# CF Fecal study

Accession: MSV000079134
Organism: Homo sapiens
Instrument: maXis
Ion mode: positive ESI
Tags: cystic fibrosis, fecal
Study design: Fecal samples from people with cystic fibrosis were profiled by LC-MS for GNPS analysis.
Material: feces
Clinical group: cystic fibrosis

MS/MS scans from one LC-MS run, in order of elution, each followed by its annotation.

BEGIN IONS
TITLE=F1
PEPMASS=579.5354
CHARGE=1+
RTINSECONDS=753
95.0869 72
97.1006 68 C7H13+
109.1005 87 C8H13+
111.1150 91
121.1010 128 C9H13+
123.1183 109
133.1011 104 C10H13+
135.1174 73 C10H15+
137.0976 95
147.1194 72
149.1326 83 C11H17+
151.1136 77
151.1473 72 C11H19+
155.1070 66 C9H15O2+
161.1349 129
167.1409 55
175.1478 123 C13H19+
179.1450 62
185.1541 148 C11H21O2+
189.1626 122 C14H21+
193.1572 145 C13H21O+
197.1527 75 C12H21O2+
207.1756 96 C14H23O+
211.1668 108
219.2129 58
245.2258 470 C18H29+
246.2312 81
263.2375 999 C18H31O+
264.2396 157
265.2515 101 C18H33O+
281.2484 443 C18H33O2+
283.2638 241 C18H35O2+
284.2653 76
295.2638 89 C19H35O2+
297.2794 119 C19H37O2+
545.4910 61 C36H65O3+ (CH6O lost)
END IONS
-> Composition C37H71O4+; not identified further. Confidence 0.99.

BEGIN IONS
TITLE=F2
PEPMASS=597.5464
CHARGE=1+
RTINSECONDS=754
95.0863 23
97.1005 21
107.0856 36
109.1008 32
111.0806 22
111.1177 24
121.1024 33
123.1171 29
125.0949 24
135.1165 93 C10H15+
139.1115 59 C9H15O+
149.1324 91 C11H17+
153.1279 46 C10H17O+
157.1219 30
163.1480 75 C12H19+
165.1631 34
167.1421 30
171.1373 31
177.1636 36
181.1582 25
191.1786 51 C14H23+
205.1944 24
209.1916 23
213.1846 23
227.2018 28
247.2418 179 C18H31+
248.2454 33
263.2361 32
265.2530 290 C18H33O+
266.2559 61
283.2642 630 C18H35O2+
284.2676 140
285.2677 22
297.2796 999 C19H37O2+
298.2827 180
595.4708 33
END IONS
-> Likely formula C37H72O5 ([M+H]+, ion C37H73O5+). Confidence 0.92.
Candidates for C37H72O5 [M+H]+, with the chance of each: (18-methoxy-18-oxooctadecan-7-yl) 12-hydroxyoctadecanoate, CCCCCCC(O)CCCCCCCCCCC(=O)OC(CCCCCC)CCCCCCCCCCC(=O)OC, p=0.10 | CCCCCCCCC(CCCCCCCCC(=O)OC)OC(=O)CCCCCCCCCCC(O)CCCCCC (in silico), p=0.03 | none of these, p=0.87

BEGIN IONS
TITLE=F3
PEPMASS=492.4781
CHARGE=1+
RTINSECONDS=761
224.2351 164
236.2371 999 C16H30N+
237.2357 182
264.2665 831 C18H34N+
282.2803 188 C18H36NO+
492.4813 554 C32H62NO2+ (precursor)
END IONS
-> Cer 32:1;O2, C32H63NO3, [M+H-H2O]+; ceramide by its class-specific fragments. Only the total of carbons and double bonds is known.

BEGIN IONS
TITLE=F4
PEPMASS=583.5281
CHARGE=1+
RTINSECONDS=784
109.1032 53
121.0991 97
123.1167 49 C9H15+
135.1175 52 C10H15+
139.1100 83
149.1344 76
153.1274 117 C10H17O+
167.1438 108 C11H19O+
181.1590 59 C12H21O+
191.1799 98 C14H23+
199.1693 80 C12H23O2+
209.1888 127 C14H25O+
213.1846 61 C13H25O2+
247.2397 141
265.2521 602 C18H33O+
266.2606 113
283.2623 999 C18H35O2+
284.2622 175
285.2709 66
529.4943 139 C36H65O2+ (3 H2O lost)
530.5001 70
547.4995 98
END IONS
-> Composition C36H71O5+; not identified further. Confidence 0.99.

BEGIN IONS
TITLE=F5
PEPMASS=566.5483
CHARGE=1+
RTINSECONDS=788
247.2314 67
252.2688 125 C17H34N+
263.2435 54
264.2672 999 C18H34N+
265.2681 193
266.2745 54
267.2685 72 C18H35O+
281.2933 57
282.2780 98 C18H36NO+
283.2767 75
285.2761 61
309.3261 71
310.3066 84
530.5271 85 C36H68NO+ (2 H2O lost)
531.5302 63
548.5389 647 C36H70NO2+ (H2O lost)
549.5402 221
END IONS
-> Lipid: Cer 18:1;O2/18:0 (C36H71NO3, [M+H]+).

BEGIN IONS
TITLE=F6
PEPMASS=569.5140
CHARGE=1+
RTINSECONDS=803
93.0697 68 C7H9+
95.0845 109 C7H11+
107.0836 72
109.0987 110
111.1156 79
121.1014 171 C9H13+
123.1155 80
135.1154 106
139.1114 78 C9H15O+
143.1089 95
149.1333 163 C11H17+
163.1466 85
165.1647 61 C12H21+
185.1512 69
195.1720 66
199.2043 51 C13H27O+
213.1878 93
219.2102 220 C16H27+
220.2163 62
227.2004 55 C14H27O2+
237.2220 216 C16H29O+
238.2239 68
247.2424 121 C18H31+
248.2467 64
255.2314 281 C16H31O2+
256.2350 67
257.2377 61
265.2513 222 C18H33O+
269.2479 999 C17H33O2+
270.2513 175
283.2635 456 C18H35O2+
284.2666 54
297.2791 960 C19H37O2+
298.2815 233
326.2703 53
566.5516 59
END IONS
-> Likely formula C35H68O5 ([M+H]+, ion C35H69O5+). Confidence 0.97.

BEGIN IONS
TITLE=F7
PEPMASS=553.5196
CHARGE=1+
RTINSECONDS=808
95.0842 67
109.0983 71
121.1005 104 C9H13+
125.0951 74 C8H13O+
135.1178 90 C10H15+
137.1343 42
149.1325 126 C11H17+
153.1278 38
163.1474 70 C12H19+
165.1627 40 C12H21+
177.1631 53 C13H21+
181.1606 60
185.1539 74 C11H21O2+
191.1808 54 C14H23+
195.1780 57
199.1760 30
203.1253 33
205.1939 55 C15H25+
219.2125 50
241.2139 43
247.2417 197 C18H31+
248.2466 31
257.2442 88
258.2531 33
265.2525 322 C18H33O+
266.2552 80
269.2472 161 C17H33O2+
270.2511 69
297.2787 999 C19H37O2+
298.2825 227
299.2819 53
327.1971 45
492.5422 44
535.5145 57
550.6311 162
551.6395 64
END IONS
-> Composition C35H69O4+; not identified further. Likely class: Fatty Acyls. Confidence 0.99.
